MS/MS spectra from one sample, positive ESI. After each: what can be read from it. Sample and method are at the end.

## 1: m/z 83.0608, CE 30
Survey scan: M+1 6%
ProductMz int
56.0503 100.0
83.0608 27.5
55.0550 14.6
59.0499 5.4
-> No annotation. It comes off at 11.9 min.

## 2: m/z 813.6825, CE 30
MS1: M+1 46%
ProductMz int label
184.0733 100.0 C5H15NO4P+
86.0969 8.0 C5H12N+
-> Fragments are those of a sphingomyelin. Mass fits SM 42:2;O2, C47H93N2O6P, as [M+H]+. It comes off at 12.1 min.

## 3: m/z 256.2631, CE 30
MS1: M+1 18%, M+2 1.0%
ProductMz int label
256.2632 100.0 C16H34NO+ precursor
88.0761 5.9 C4H10NO+ loss of C12H24
102.0917 4.3 C5H12NO+ loss of C11H22
57.0706 2.3 C4H9+ loss of C12H25NO
140.0682 1.8
74.0605 1.4 C3H8NO+ loss of C13H26
71.0861 1.4 C5H11+ loss of C11H23NO
116.1072 1.1 C6H14NO+ loss of C10H20
100.0761 0.7 C5H10NO+ loss of C11H24
-> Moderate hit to Palmitamide, CCCCCCCCCCCCCCCC(N)=O; C16H33NO as [M+H]+. The formula is firmer than the structure. In shorthand, FA 16:0 amide. Chain isomers are possible. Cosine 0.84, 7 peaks. It comes off at 11.9 min.

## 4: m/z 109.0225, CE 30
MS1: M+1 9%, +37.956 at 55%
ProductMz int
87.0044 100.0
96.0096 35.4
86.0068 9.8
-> Not annotated. It comes off at 12.2 min.

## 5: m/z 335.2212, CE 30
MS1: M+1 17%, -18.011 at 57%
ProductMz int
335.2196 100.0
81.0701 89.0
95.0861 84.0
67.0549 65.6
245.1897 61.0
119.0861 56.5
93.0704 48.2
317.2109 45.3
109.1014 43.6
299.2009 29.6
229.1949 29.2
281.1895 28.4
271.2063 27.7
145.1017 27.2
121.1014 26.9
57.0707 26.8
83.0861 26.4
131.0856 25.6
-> Unknown. It comes off at 12.1 min.

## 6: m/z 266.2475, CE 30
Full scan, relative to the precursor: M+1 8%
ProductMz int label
210.1850 100.0 C13H24NO+ loss of C4H8
266.2478 39.0 C17H32NO+ precursor
211.1882 6.8
95.0860 5.0 C7H11+ loss of C10H21NO
109.1016 4.2 C8H13+ loss of C9H19NO
69.0705 4.0 C5H9+ loss of C12H23NO
-> Ion formula C17H32NO+; adduct and structure open. It comes off at 12.0 min.

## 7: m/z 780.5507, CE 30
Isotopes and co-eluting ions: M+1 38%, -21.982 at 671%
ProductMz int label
184.0733 100.0
146.9816 79.5 C2H5NaO4P+
86.0969 37.9 C5H12N+
597.4844 23.2
575.5045 12.6 C37H67O4+
-> Ion formula C42H80NNaO8P+; adduct and structure open. Class: Glycerophospholipids. It comes off at 12.2 min.

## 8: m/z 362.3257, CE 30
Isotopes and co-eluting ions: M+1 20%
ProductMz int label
362.3262 100.0 C20H44NO4+ precursor
132.1019 11.6 C6H14NO2+
194.1385 7.5 C8H20NO4+ loss of C12H24
176.1279 3.2 C8H18NO3+ loss of C12H26O
274.2740 2.6 C16H36NO2+ loss of C4H8O2
318.3006 2.4 C18H40NO3+ loss of C2H4O
256.2637 2.1 C16H34NO+ loss of C4H10O3
88.0761 1.3 C4H10NO+
114.0917 1.1 C6H12NO+
57.0706 1.1 C4H9+
300.2892 0.7 C18H38NO2+ loss of C2H6O2
-> Ion formula C20H44NO4+; adduct and structure open. It comes off at 12.1 min.

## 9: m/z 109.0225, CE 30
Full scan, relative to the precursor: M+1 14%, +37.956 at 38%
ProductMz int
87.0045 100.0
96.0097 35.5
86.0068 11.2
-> No annotation. It comes off at 11.8 min.

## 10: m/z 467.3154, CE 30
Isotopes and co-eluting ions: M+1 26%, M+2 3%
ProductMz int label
297.2211 100.0 C21H29O+ loss of C9H14O3
282.1976 90.4 C20H26O+•
325.2522 46.4 C23H33O+ loss of C7H10O3
187.1116 27.5 C13H15O+
279.2103 20.7 C21H27+ loss of C9H16O4
81.0704 19.9 C6H9+
69.0705 19.0 C5H9+
109.1014 18.5 C8H13+
95.0859 15.0 C7H11+
298.2248 14.2
322.2287 13.3 C23H30O+•
337.2524 13.2 C24H33O+ loss of C6H10O3
323.2374 12.5 C23H31O+ loss of C7H12O3
283.2018 12.2
149.1324 12.0 C11H17+
239.1428 11.9 C17H19O+
201.1270 11.4 C14H17O+
99.0806 10.9 C6H11O+
-> Tentative composition C30H43O4+. This ion alone may not settle the call. It comes off at 11.9 min.

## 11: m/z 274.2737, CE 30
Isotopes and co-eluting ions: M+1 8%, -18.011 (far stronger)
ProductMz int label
274.2741 100.0 C16H36NO2+ precursor
106.0865 31.9
126.1282 10.8
88.0762 7.2
57.0707 6.6 C4H9+
71.0862 4.4 C5H11+
85.1018 4.4 C6H13+ loss of C10H23NO2
256.2638 2.1 C16H34NO+ loss of H2O
119.0858 2.0
133.1014 1.9
81.0704 1.6 C6H9+ loss of C10H27NO2
170.1171 1.5
-> Ion formula C16H36NO2+; adduct and structure open. Class: Fatty Acyls. It comes off at 12.0 min.

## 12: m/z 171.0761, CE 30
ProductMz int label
130.0498 100.0 C5H8NO3+ loss of C2H3N
84.0448 57.7 C4H6NO+ loss of C3H5NO2
89.0713 17.7 C3H9N2O+ loss of C4H2O2
72.0450 8.0 C3H6NO+ loss of C4H5NO2
148.9768 5.2
-> Ion formula C7H11N2O3+; adduct and structure open. It comes off at 12.1 min.
Ranked candidates for C7H12N2O4 [M+H-H2O]+: Aceglutamide, CC(=O)NC(CCC(N)=O)C(=O)O: 0.30; none of these: 0.70

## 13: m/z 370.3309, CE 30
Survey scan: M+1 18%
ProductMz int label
352.3206 100.0 C22H42NO2+ loss of H2O
353.3231 12.1
-> Ion formula C22H44NO3+; adduct and structure open. It comes off at 12.2 min.

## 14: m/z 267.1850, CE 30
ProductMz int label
211.1229 100.0 C14H15N2+ loss of C4H8
267.1855 17.3 C18H23N2+ precursor
183.0917 15.2 C12H11N2+ loss of C6H12
253.1697 13.8 C17H21N2+ loss of CH2
136.0618 4.8
-> Ion formula C18H23N2+; adduct and structure open. It comes off at 11.9 min.

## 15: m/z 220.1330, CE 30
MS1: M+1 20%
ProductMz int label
202.1226 100.0 C13H16NO+ loss of H2O
220.1331 29.7 C13H18NO2+ precursor
203.1026 23.4
104.1073 9.8 C5H14NO+ loss of C8H4O
90.0555 7.6 C3H8NO2+ loss of C10H10
203.1257 6.8
155.9332 6.1
162.0760 5.8
-> Ion formula C13H18NO2+; adduct and structure open. It comes off at 11.9 min.

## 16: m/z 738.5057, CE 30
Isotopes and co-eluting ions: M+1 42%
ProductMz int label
95.0859 100.0 C7H11+
81.0704 99.4 C6H9+
597.4874 95.8
67.0549 69.8 C5H7+
93.0703 57.2 C7H9+
121.1013 51.9 C9H13+
109.1015 45.4 C8H13+
107.0857 39.2 C8H11+
135.1170 36.2 C10H15+
123.1169 28.1 C9H15+
79.0547 27.6 C6H7+
133.1011 27.4 C10H13+
69.0705 25.9 C5H9+
83.0861 23.3 C6H11+
119.0856 20.1 C9H11+
161.1327 19.9 C12H17+
147.1167 18.5 C11H15+
598.4909 18.5
-> Ion formula C41H73NO8P+; adduct and structure open. It comes off at 12.3 min.

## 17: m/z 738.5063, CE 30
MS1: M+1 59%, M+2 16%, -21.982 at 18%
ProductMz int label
81.0704 100.0 C6H9+
95.0858 94.9 C7H11+
597.4888 89.0 C39H65O4+ loss of C2H8NO4P
93.0703 71.3 C7H9+
121.1012 70.4 C9H13+
67.0549 66.7 C5H7+
135.1169 49.7 C10H15+
109.1017 47.4 C8H13+
107.0860 37.7 C8H11+
79.0548 34.3 C6H7+
123.1170 26.4 C9H15+
69.0706 26.3 C5H9+
133.1011 23.8 C10H13+
105.0704 23.4 C8H9+
119.0857 23.3 C9H11+
83.0861 21.2 C6H11+
91.0546 11.3 C7H7+
147.1166 10.6 C11H15+
-> Ion formula C41H73NO8P+; adduct and structure open. Class: Glycerophospholipids. It comes off at 11.9 min.

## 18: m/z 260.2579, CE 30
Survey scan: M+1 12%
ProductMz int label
260.2582 100.0 C15H34NO2+ precursor
242.2478 4.3 C15H32NO+ loss of H2O
106.0865 3.5
88.0761 3.0
57.0706 1.0 C4H9+
214.0710 0.7
70.0657 0.7
102.0919 0.6
58.0659 0.6
-> Ion formula C15H34NO2+; adduct and structure open. Class: Fatty Acyls. It comes off at 11.9 min.

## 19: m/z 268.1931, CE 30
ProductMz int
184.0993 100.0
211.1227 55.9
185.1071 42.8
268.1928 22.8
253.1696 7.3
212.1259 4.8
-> No confident match or formula. It comes off at 11.9 min.

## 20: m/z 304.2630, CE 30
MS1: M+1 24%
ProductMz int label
219.1742 100.0 C15H23O+ loss of C5H11N
86.0969 13.3 C5H12N+
286.2738 12.8
220.1778 8.0
-> Likely formula C20H33NO ([M+H]+, ion C20H34NO+). It comes off at 12.1 min.
Ranked candidates for C20H33NO [M+H]+: 2,6-ditert-butyl-4-(piperidin-1-ylmethyl)phenol, CC(C)(C)c1cc(CN2CCCCC2)cc(C(C)(C)C)c1O: 0.30; 2,4-ditert-butyl-6-(piperidin-1-ylmethyl)phenol, CC(C)(C)c1cc(CN2CCCCC2)c(O)c(C(C)(C)C)c1: 0.09; CC(C)(C)CC(C)(C)c1ccc(O)c(CN2CCCCC2)c1: 0.04; none of these: 0.57

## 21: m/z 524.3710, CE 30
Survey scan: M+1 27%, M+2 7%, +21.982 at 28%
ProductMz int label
184.0734 100.0 C5H15NO4P+
104.1073 18.0 C5H14NO+
86.0969 5.1 C5H12N+
-> [M+H]+ of LPC 18:0, C26H54NO7P (rule-based lipid annotation). It comes off at 12.0 min.

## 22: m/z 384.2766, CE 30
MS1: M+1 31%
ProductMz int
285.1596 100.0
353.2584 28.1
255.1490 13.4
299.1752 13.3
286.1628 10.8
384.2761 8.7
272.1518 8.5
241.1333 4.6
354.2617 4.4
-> Not annotated. It comes off at 12.0 min.

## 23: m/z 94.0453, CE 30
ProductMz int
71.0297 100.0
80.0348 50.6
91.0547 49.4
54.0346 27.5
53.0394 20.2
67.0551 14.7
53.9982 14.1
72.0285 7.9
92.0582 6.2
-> No confident match or formula. It comes off at 12.3 min.

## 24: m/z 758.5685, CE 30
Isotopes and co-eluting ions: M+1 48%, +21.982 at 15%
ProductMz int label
184.0732 100.0 C5H15NO4P+
86.0968 5.3 C5H12N+
-> phosphatidylcholine; PC 34:2; C42H80NO8P; [M+H]+. It comes off at 12.2 min.

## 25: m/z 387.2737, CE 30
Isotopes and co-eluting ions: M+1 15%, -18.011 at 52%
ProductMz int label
113.0964 100.0 C7H13O+
277.2162 86.4 C18H29O2+ loss of C3H10O4
85.1017 80.2 C6H13+
139.1119 71.9 C9H15O+
69.0706 62.1 C5H9+
81.0705 60.7 C6H9+
121.1014 57.0 C9H13+
95.0859 57.0 C7H11+
295.2264 42.3 C18H31O3+ loss of C3H8O3
93.0703 25.9 C7H9+
109.1012 20.2 C8H13+
165.1278 20.1 C11H17O+
147.1169 19.9 C11H15+
203.1274 19.4 C10H19O4+ loss of C11H20O2
141.1275 18.1 C9H17O+
57.0707 16.9 C4H9+
79.0549 15.8 C6H7+
125.0961 15.2 C8H13O+
-> Ion formula C21H39O6+; adduct and structure open. It comes off at 12.0 min.

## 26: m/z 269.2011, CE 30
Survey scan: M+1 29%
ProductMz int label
184.0995 100.0 C12H12N2+•
185.1074 37.9 C12H13N2+ loss of C6H12
211.1240 21.4 C14H15N2+ from *C(C)Nc1ccc(Nc2ccccc2)cc1
269.2003 9.7 C18H25N2+ precursor
136.0617 9.6
212.1261 8.5
228.2316 4.6
-> C18H24N2, seen as [M+H]+; assigned to 6PPD, CC(C)CC(C)Nc1ccc(Nc2ccccc2)cc1. Class: Organonitrogen compounds. It comes off at 11.7 min.
Ranked candidates for C18H24N2 [M+H]+: 6PPD, CC(C)CC(C)Nc1ccc(Nc2ccccc2)cc1: 0.94; none of these: 0.06

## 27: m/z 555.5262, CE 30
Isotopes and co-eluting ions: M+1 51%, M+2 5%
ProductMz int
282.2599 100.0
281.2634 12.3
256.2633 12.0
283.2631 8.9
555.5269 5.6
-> Unknown. It comes off at 12.3 min.

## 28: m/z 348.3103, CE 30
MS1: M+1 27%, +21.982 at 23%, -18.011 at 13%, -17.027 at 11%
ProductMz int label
348.3104 100.0 C19H42NO4+ precursor
256.2633 70.0 C16H34NO+ loss of C3H8O3
257.2666 6.2
330.3020 4.7 C19H40NO3+ loss of H2O
88.0760 3.3 C4H10NO+
136.0620 3.0
-> Ion formula C19H42NO4+; adduct and structure open. It comes off at 12.1 min.
Ranked candidates for C19H41NO4 [M+H]+: CCCCCCCCCCCCN(CCO)CCOCC(O)CO (in silico): 0.13; none of these: 0.87

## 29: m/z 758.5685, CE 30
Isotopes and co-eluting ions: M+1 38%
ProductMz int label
184.0733 100.0 C5H15NO4P+
86.0969 4.6 C5H12N+
-> Likely formula C42H80NO8P ([M+H]+, ion C42H81NO8P+). Class: Glycerophospholipids. It comes off at 11.8 min.

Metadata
Organism or sample type: Mus musculus
Mass spectrometer: Thermo Q Exactive Orbitrap
Material: kidney
Time: day 21 after surgery
Strain: C57BL/6
Treatment: sham surgery
Method: positive mode
Title: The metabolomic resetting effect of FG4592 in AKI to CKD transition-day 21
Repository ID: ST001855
